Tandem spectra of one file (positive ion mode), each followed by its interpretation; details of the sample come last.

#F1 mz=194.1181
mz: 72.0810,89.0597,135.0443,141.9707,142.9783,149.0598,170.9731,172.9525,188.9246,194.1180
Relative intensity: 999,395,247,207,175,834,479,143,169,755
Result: Ion C11H16NO2+, likely [M+H]+ of C11H15NO2; structure open. Estimated probability 0.92. Retention 1.9 min.
Structure candidates for C11H15NO2 [M+H]+, most likely first: 2-(Dimethylamino)ethyl benzoate, CN(C)CCOC(=O)c1ccccc1: 40%; other: 60%
Peak formulas, by exact mass: 72.0810 C4H10N+; 135.0443 C8H7O2+ (C3H9N lost); 149.0598 C9H9O2+ (C2H7N lost); 194.1180 C11H16NO2+ precursor

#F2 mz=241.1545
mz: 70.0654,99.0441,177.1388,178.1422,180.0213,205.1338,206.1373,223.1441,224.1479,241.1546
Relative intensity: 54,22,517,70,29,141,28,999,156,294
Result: Composition C12H21N2O3+; not identified further. Estimated probability 0.99. Retention 2.0 min.
Peak formulas, by exact mass: 70.0654 C4H8N+; 177.1388 C11H17N2+ (CH2O2 + H2O lost); 205.1338 C12H17N2O+ (2 H2O lost); 223.1441 C12H19N2O2+ (H2O lost); 241.1546 C12H21N2O3+ precursor

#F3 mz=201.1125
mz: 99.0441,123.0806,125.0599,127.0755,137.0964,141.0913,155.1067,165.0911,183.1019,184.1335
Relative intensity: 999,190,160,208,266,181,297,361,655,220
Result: Composition C10H17O4+; not identified further. Estimated probability 1.00. Retention 1.9 min.
Peak formulas, by exact mass: 99.0441 C5H7O2+; 123.0806 C8H11O+ (C2H6O3 lost); 125.0599 C7H9O2+ (C3H8O2 lost); 127.0755 C7H11O2+ (C3H6O2 lost); 137.0964 C9H13O+ (CH2O2 + H2O lost); 141.0913 C8H13O2+ (C2H4O2 lost); 155.1067 C9H15O2+ (CH2O2 lost); 165.0911 C10H13O2+ (2 H2O lost); 183.1019 C10H15O3+ (H2O lost)

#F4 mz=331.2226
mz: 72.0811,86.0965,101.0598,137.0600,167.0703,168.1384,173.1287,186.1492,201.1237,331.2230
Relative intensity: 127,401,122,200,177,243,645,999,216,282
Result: Ion C16H31N2O5+, likely [M+H]+ of C16H30N2O5; structure open. Estimated probability 0.93. Retention 2.0 min.
Peak formulas, by exact mass: 72.0811 C4H10N+; 86.0965 C5H12N+; 101.0598 C5H9O2+; 137.0600 C8H9O2+; 167.0703 C9H11O3+; 168.1384 C10H18NO+; 173.1287 C8H17N2O2+; 186.1492 C10H20NO2+; 201.1237 C9H17N2O3+; 331.2230 C16H31N2O5+ precursor

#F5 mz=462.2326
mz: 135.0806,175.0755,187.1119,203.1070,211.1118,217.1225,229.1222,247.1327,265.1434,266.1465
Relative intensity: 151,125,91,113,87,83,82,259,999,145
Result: Ion C21H36NO10+, likely [M+NH4]+ of C21H32O10; structure open. Estimated probability 0.97. Retention 1.8 min.
Structure candidates for C21H32O10 [M+NH4]+, most likely first: dihydrophaseic acid 4-O-glucoside, CC(C=CC1(O)C2(C)COC1(C)CC(OC1OC(CO)C(O)C(O)C1O)C2)=CC(=O)O: 27%; CC1C2(OC3OC(CO)C(O)C(O)C3O)CC34CC(=O)OC3(CC(O)C4C)C1(C)CO2: 5%; other: 68%
Peak formulas, by exact mass: 135.0806 C9H11O+; 175.0755 C11H11O2+; 187.1119 C13H15O+; 203.1070 C13H15O2+; 211.1118 C15H15O+; 217.1225 C14H17O2+; 229.1222 C15H17O2+; 247.1327 C15H19O3+; 265.1434 C15H21O4+

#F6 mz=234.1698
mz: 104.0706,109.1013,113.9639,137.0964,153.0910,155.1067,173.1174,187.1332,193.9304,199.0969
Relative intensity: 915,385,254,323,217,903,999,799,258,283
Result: Composition C11H24NO4+; not identified further. Estimated probability 0.97. Retention 2.0 min.
Peak formulas, by exact mass: 109.1013 C8H13+; 137.0964 C9H13O+ (C2H11NO3 lost); 153.0910 C9H13O2+ (C2H11NO2 lost); 155.1067 C9H15O2+ (C2H9NO2 lost); 173.1174 C9H17O3+ (C2H7NO lost); 187.1332 C10H19O3+ (CH5NO lost)

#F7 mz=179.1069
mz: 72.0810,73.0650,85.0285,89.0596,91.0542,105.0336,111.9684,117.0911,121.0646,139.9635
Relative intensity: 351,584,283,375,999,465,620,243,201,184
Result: Ion C11H15O2+, likely [M+H]+ of C11H14O2; structure open. Estimated probability 0.90. Retention 1.8 min.
Peak formulas, by exact mass: 73.0650 C4H9O+; 85.0285 C4H5O2+ (C7H10 lost); 91.0542 C7H7+ (C4H8O2 lost); 105.0336 C7H5O+ (C4H10O lost); 121.0646 C8H9O+ (C3H6O lost)

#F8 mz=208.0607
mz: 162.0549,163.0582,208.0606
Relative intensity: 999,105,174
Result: Ion C10H10NO4+, likely [M+H]+ of C10H9NO4; structure open. Estimated probability 0.97. Retention 1.9 min.
Peak formulas, by exact mass: 162.0549 C9H8NO2+ (CH2O2 lost); 208.0606 C10H10NO4+ precursor
